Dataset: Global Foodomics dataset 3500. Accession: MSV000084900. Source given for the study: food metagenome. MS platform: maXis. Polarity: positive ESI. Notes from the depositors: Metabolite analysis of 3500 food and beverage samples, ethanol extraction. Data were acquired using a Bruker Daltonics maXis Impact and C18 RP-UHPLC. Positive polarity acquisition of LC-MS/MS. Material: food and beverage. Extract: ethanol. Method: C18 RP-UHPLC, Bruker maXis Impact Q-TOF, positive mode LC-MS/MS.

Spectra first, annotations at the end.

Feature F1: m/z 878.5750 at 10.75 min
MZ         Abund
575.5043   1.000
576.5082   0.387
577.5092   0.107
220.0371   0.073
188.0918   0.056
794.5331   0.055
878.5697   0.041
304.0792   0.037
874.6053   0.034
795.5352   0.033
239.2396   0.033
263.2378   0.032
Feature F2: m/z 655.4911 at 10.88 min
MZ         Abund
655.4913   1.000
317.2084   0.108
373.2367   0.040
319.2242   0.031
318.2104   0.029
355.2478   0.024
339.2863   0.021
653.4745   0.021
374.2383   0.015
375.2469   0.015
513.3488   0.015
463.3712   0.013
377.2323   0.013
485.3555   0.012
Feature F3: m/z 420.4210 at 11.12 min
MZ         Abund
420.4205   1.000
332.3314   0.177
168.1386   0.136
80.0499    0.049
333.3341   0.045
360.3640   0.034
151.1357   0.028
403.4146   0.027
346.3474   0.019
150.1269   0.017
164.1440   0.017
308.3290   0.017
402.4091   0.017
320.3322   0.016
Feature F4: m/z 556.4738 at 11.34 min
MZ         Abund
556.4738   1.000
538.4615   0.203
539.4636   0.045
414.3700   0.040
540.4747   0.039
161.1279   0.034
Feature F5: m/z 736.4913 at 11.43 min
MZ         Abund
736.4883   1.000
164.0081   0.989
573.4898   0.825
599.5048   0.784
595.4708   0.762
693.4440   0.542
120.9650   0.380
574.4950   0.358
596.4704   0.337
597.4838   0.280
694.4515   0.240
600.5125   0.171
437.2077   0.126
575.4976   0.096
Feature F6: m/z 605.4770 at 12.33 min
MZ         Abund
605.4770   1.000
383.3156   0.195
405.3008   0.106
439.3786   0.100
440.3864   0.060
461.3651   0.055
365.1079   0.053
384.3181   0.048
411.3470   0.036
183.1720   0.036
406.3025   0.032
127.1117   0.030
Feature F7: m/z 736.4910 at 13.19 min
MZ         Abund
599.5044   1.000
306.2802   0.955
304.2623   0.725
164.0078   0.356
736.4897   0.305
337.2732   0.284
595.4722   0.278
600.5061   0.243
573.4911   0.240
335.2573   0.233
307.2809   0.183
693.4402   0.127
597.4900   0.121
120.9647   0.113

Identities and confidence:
F1 (878.5750): Likely formula C45H84NO13P ([M+H]+, ion C45H85NO13P+).
Assigned peaks: m/z 188.0918 C8H14NO4+; m/z 220.0371 C7H11NO5P+; m/z 575.5043 C37H67O4+; m/z 794.5331 C44H77NO9P+ (loss of CH8O4); m/z 878.5697 C45H85NO13P+ (precursor)
Possible structures for C45H84NO13P [M+H]+ (probability): CCCCCC=CCC=CCCCCCCCC(=O)OC(COC(=O)CCCCCCCCCCCCCCC)COP(=O)(O)OCCNCC1(O)OCC(O)C(O)C1O (0.30); other (0.70)
F2 (655.4911): Likely formula C39H68O6 ([M+Na]+, ion C39H68NaO6+).
Assigned peaks: m/z 317.2084 C18H30NaO3+; m/z 319.2242 C18H32NaO3+; m/z 339.2863 C19H40NaO3+; m/z 355.2478 C20H35O5+; m/z 373.2367 C23H33O4+; m/z 377.2323 C22H33O5+; m/z 655.4913 C39H68NaO6+ (precursor)
F3 (420.4210): C28H54NO+ fits the precursor and fragments; [M+H]+ of C28H53NO. Structure not assigned.
Assigned peaks: m/z 80.0499 C5H6N+; m/z 150.1269 C10H16N+; m/z 164.1440 C11H18N+; m/z 168.1386 C10H18NO+; m/z 320.3322 C22H42N+ (loss of C6H12O); m/z 332.3314 C23H42N+ (loss of C5H12O); m/z 346.3474 C24H44N+ (loss of C4H10O); m/z 402.4091 C28H52N+ (loss of H2O); m/z 420.4205 C28H54NO+ (precursor)
F4 (556.4738): Composition C36H62NO3+; not identified further.
Assigned peaks: m/z 538.4615 C36H60NO2+ (loss of H2O); m/z 556.4738 C36H62NO3+ (precursor)
F5 (736.4913): Likely formula C39H72NO8P ([M+Na]+, ion C39H72NNaO8P+).
Assigned peaks: m/z 164.0081 C2H8NNaO4P+; m/z 437.2077 C21H35NaO6P+; m/z 600.5125 C35H71NO4P+ (loss of C4HNaO4); m/z 693.4440 C37H67NaO8P+ (loss of C2H5N); m/z 694.4515 C37H68NaO8P+•; m/z 736.4883 C39H72NNaO8P+ (precursor)
F6 (605.4770): Likely formula C35H66O6 ([M+Na]+, ion C35H66NaO6+). Likely class: Glycerolipids.
Assigned peaks: m/z 127.1117 C8H15O+; m/z 383.3156 C23H43O4+; m/z 411.3470 C25H47O4+ (loss of C10H19NaO2); m/z 439.3786 C27H51O4+ (loss of C8H15NaO2); m/z 605.4770 C35H66NaO6+ (precursor)
F7 (736.4910): Likely formula C39H72NO8P ([M+Na]+, ion C39H72NNaO8P+).
Assigned peaks: m/z 164.0078 C2H8NNaO4P+; m/z 304.2623 C20H34NO+; m/z 335.2573 C21H35O3+; m/z 337.2732 C21H37O3+; m/z 595.4722 C35H66NO4P+•; m/z 736.4897 C39H72NNaO8P+ (precursor)
